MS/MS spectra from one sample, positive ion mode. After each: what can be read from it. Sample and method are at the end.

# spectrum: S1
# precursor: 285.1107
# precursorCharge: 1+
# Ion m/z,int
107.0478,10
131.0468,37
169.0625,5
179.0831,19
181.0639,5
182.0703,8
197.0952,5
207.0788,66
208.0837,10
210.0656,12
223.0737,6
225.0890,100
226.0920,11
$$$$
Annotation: Composition C17H17O4+; not identified further. Estimated probability 0.97. RT 3.5 min.
Annotated peaks: 107.0478 C7H7O+; 131.0468 C9H7O+; 169.0625 C12H9O+; 179.0831 C14H11+; 207.0788 C15H11O+ (C2H6O3 lost); 210.0656 C14H10O2+•; 223.0737 C15H11O2+ (C2H6O2 lost); 225.0890 C15H13O2+ (C2H4O2 lost)

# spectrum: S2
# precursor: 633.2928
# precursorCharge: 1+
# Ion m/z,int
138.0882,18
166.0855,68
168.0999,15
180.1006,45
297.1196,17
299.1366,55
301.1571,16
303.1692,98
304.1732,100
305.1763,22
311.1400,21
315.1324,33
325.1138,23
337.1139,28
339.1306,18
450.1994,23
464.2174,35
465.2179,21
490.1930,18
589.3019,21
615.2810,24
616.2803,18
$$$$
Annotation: Formula C29H38F2N8O6 ([M+H]+), rings plus double bonds: 14. No structure assigned. RT 4.3 min.
Annotated peaks: 166.0855 C6H13FNO3+; 168.0999 C9H14NO2+; 490.1930 C22H26F2N7O4+; 589.3019 C28H39F2N8O4+ (CO2 lost); 615.2810 C29H37F2N8O5+ (H2O lost)

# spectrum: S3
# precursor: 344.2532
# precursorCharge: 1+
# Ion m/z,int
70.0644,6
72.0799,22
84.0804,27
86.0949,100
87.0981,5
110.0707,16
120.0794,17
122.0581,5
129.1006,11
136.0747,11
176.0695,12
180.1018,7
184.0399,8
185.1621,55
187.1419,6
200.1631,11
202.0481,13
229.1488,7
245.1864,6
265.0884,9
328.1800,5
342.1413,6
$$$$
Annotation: C17H34N3O4+; most likely C17H33N3O4 as [M+H]+. No structure assigned. Estimated probability 0.93. RT 3.0 min.
Annotated peaks: 70.0644 C4H8N+; 72.0799 C4H10N+; 84.0804 C5H10N+; 86.0949 C5H12N+; 110.0707 C5H8N3+; 120.0794 C8H10N+; 122.0581 C7H8NO+; 129.1006 C6H13N2O+; 136.0747 C8H10NO+; 176.0695 C10H10NO2+; 185.1621 C10H21N2O+; 187.1419 C9H19N2O2+; 200.1631 C11H22NO2+

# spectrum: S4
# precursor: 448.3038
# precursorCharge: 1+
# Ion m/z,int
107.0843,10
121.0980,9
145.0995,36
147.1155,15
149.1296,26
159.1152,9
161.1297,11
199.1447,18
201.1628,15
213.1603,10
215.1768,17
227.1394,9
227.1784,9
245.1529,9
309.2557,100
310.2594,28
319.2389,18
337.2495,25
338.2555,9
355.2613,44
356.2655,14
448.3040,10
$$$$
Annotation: Composition C26H42NO5+; not identified further. Estimated probability 1.00. RT 5.0 min.
Annotated peaks: 107.0843 C8H11+; 145.0995 C11H13+; 147.1155 C11H15+; 159.1152 C12H15+; 161.1297 C12H17+; 199.1447 C15H19+; 213.1603 C16H21+; 215.1768 C16H23+; 227.1394 C16H19O+; 309.2557 C23H33+; 319.2389 C24H31+; 337.2495 C24H33O+; 448.3040 precursor

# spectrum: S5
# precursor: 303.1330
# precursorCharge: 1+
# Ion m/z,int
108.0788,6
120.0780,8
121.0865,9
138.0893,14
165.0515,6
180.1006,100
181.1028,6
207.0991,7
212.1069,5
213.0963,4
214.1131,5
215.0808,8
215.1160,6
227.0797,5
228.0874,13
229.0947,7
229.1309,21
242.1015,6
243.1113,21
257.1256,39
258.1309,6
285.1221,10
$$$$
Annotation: C16H19N2O4+; most likely C16H18N2O4 as [M+H]+. No structure assigned. Estimated probability 0.95. RT 3.8 min.
Annotated peaks: 108.0788 C7H10N+; 138.0893 C8H12NO+; 180.1006 C10H14NO2+; 207.0991 C12H15O3+ (C4H4N2O lost); 215.1160 C13H15N2O+ (C3H4O3 lost); 227.0797 C13H11N2O2+ (C3H8O2 lost); 228.0874 C13H12N2O2+•; 229.0947 C13H13N2O2+ (C3H6O2 lost); 229.1309 C14H17N2O+ (C2H2O3 lost); 243.1113 C14H15N2O2+ (C2H4O2 lost); 257.1256 C15H17N2O2+ (CH2O2 lost)

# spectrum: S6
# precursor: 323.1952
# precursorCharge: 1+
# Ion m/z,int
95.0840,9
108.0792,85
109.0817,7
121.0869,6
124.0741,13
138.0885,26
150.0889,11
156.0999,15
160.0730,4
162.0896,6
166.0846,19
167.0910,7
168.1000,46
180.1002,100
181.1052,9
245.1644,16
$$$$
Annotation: Best ion formula, uncertain: C17H27N2O4+. Estimated probability 0.64. RT 3.7 min.
Annotated peaks: 95.0840 C7H11+; 108.0792 C7H10N+; 124.0741 C7H10NO+; 150.0889 C9H12NO+; 156.0999 C8H14NO2+; 160.0730 C10H10NO+; 162.0896 C10H12NO+; 166.0846 C9H12NO2+; 168.1000 C9H14NO2+; 180.1002 C10H14NO2+

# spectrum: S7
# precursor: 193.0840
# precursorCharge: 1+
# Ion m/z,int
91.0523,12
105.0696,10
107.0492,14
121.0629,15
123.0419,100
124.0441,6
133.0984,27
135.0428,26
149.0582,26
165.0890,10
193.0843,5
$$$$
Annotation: Composition C11H13O3+; not identified further. Estimated probability 1.00. RT 3.0 min.
Annotated peaks: 91.0523 C7H7+; 105.0696 C8H9+ (C3H4O3 lost); 121.0629 C8H9O+ (C3H4O2 lost); 123.0419 C7H7O2+ (C4H6O lost); 135.0428 C8H7O2+ (C3H6O lost); 149.0582 C9H9O2+ (C2H4O lost); 165.0890 C10H13O2+ (CO lost); 193.0843 precursor

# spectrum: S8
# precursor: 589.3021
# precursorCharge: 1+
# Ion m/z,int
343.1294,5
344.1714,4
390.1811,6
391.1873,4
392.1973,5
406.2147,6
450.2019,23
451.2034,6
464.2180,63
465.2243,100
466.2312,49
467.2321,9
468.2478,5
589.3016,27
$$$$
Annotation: C33H41N4O6+; most likely C33H40N4O6 as [M+H]+. No structure assigned. Class: Tetrapyrroles and derivatives. Estimated probability 0.97. RT 4.5 min.
Structure candidates for C33H40N4O6 [M+H]+, most likely first: 0.14 CC=C1C(=CC2=NC(=Cc3[nH]c(CC4NC(=O)C(CC)=C4C)c(C)c3CCC(=O)O)C(CCC(=O)O)=C2C)NC(=O)C1C (in silico); 0.86 something else
Annotated peaks: 343.1294 C23H19O3+; 344.1714 C22H22N3O+; 391.1873 C25H27O4+; 392.1973 C28H26NO+; 450.2019 C30H28NO3+; 464.2180 C31H30NO3+; 466.2312 C31H32NO3+; 468.2478 C31H34NO3+; 589.3016 precursor

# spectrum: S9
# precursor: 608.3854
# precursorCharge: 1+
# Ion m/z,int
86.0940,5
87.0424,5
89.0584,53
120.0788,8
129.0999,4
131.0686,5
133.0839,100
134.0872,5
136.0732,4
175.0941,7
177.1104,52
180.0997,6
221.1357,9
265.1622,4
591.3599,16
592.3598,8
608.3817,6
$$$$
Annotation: Composition C26H58NO14+; not identified further. Class: Organooxygen compounds. Estimated probability 1.00. RT 3.4 min.
Annotated peaks: 87.0424 C4H7O2+; 89.0584 C4H9O2+; 131.0686 C6H11O3+; 133.0839 C6H13O3+; 175.0941 C8H15O4+; 177.1104 C8H17O4+; 180.0997 C10H14NO2+; 221.1357 C10H21O5+; 265.1622 C12H25O6+; 608.3817 precursor

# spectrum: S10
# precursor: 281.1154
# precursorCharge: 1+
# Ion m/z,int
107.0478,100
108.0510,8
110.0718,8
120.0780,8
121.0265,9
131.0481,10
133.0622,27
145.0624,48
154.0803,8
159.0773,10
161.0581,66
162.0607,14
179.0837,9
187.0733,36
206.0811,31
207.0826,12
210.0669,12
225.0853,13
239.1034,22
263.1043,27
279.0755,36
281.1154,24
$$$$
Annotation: Composition C18H17O3+; not identified further. Estimated probability 1.00. RT 3.5 min.
Structure candidates for C18H16O3 [M+H]+, most likely first: 0.39 CC1c2cc(C=CC=O)ccc2OC1c1ccc(O)cc1; 0.05 Oc1ccc(C2Oc3ccc(O)cc3C3=CCCC32)cc1; 0.56 something else
Annotated peaks: 107.0478 C7H7O+; 121.0265 C7H5O2+; 131.0481 C9H7O+; 133.0622 C9H9O+; 145.0624 C10H9O+; 161.0581 C10H9O2+; 179.0837 C14H11+; 187.0733 C12H11O2+ (C6H6O lost); 239.1034 C16H15O2+ (C2H2O lost); 263.1043 C18H15O2+ (H2O lost); 281.1154 precursor

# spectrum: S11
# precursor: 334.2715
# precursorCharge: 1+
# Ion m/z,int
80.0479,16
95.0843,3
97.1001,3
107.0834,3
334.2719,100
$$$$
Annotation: Composition C21H36NO2+; not identified further. Estimated probability 0.98. RT 5.2 min.
Annotated peaks: 80.0479 C5H6N+; 95.0843 C7H11+; 97.1001 C7H13+; 107.0834 C8H11+; 334.2719 precursor

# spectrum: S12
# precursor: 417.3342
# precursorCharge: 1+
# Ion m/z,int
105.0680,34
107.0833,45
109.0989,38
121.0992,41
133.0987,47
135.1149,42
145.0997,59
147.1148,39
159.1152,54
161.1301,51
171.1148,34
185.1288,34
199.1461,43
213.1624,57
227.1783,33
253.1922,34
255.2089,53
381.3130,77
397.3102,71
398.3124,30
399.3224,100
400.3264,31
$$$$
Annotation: C27H45O3+; most likely C27H48O5 as [M+H-2H2O]+. No structure assigned. Estimated probability 0.87. RT 5.3 min.
Structure candidates for C27H48O5 [M+H-2H2O]+, most likely first: 0.06 CC(CO)CC(O)CC(C)C1CCC2C3C(O)CC4CC(O)CCC4(C)C3CC(O)C12C; 0.05 Latimerol, CC(CCCC(CO)CO)C1CCC2C3C(O)CC4CC(O)CCC4(C)C3CC(O)C12C; 0.04 5beta-Bufol, CC(CCCC(C)(O)CO)C1CCC2C3C(O)CC4CC(O)CCC4(C)C3CC(O)C12C; 0.85 something else
Annotated peaks: 105.0680 C8H9+; 107.0833 C8H11+; 109.0989 C8H13+; 121.0992 C9H13+; 133.0987 C10H13+; 135.1149 C10H15+; 145.0997 C11H13+; 147.1148 C11H15+; 159.1152 C12H15+; 161.1301 C12H17+; 171.1148 C13H15+; 199.1461 C15H19+; 213.1624 C16H21+; 255.2089 C19H27+; 381.3130 C27H41O+ (2 H2O lost); 399.3224 C27H43O2+ (H2O lost)

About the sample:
Species: Homo sapiens
Mass spectrometer: maXis
Preparation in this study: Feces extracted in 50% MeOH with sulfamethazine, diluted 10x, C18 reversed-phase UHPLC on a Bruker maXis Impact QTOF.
This injection: method: C18 RP-UHPLC, Bruker maXis Impact; clinical group: HIV infection with opioid and methamphetamine addiction; material: feces; extract: 50% methanol; treatment: no buffer
Data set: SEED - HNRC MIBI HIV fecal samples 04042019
